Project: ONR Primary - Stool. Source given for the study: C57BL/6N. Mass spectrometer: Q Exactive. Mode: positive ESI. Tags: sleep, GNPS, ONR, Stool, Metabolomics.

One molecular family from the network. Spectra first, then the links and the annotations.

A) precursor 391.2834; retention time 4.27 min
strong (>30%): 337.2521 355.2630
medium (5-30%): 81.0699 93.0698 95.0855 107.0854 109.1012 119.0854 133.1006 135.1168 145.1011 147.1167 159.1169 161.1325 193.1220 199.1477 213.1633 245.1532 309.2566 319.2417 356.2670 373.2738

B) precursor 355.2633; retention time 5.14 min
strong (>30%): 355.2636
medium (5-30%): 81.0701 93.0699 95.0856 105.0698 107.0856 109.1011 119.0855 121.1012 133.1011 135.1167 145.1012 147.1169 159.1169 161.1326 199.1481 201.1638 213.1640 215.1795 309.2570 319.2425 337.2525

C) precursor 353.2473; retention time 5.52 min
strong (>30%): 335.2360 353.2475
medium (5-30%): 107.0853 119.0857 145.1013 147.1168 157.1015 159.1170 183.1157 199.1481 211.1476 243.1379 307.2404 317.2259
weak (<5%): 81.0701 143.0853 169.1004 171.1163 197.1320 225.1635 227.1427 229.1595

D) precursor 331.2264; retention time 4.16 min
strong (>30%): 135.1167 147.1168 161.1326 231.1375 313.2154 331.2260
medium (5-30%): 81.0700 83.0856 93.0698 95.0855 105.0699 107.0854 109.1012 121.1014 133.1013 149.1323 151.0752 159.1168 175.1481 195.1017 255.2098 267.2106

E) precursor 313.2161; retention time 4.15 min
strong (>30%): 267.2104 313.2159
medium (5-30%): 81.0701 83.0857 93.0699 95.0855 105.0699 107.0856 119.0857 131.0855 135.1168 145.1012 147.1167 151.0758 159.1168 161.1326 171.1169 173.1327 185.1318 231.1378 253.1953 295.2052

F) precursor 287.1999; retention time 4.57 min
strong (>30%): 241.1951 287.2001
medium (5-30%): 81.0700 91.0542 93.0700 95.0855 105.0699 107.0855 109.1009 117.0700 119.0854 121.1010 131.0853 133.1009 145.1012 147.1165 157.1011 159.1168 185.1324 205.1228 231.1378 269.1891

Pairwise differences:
B to A: +36.0201, +H4O2
E to B: +42.0473, +C3H6
C to B: +2.0160, +H2
E to D: +18.0103, +H2O
F to E: +26.0161, +C2H2

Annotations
B: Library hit: 12-Ketolithocholic acid; C24H38O4; [M+H-2H2O]+; CC(CCC(=O)O)C1CCC2C3CCC4CC(O)CCC4(C)C3CC(=O)C12C.
A: [M+H]+, C24H38O4, CC(CCC(=O)O)C1CCC2C3CCC4CC(O)CCC4(C)C3CC(=O)C12C, 12-Ketolithocholic acid [level 2]
E: Ion formula C21H29O2+; adduct and structure open.
C: Ion formula C24H33O2+; adduct and structure open. Likely class: Steroids and steroid derivatives.
D: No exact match. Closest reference: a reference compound, CC(CC(=O)O)C1CCC2C3CC(O)C4CC(O)CCC4(C)C3CCC12C ([M+H-H2O]+ 361.2737), shifted by -30.0470 (-C2H6). 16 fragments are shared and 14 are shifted. That gives C21H31O3+. The formula is firmer than the structure.
F: Ion formula C19H27O2+; adduct and structure open.
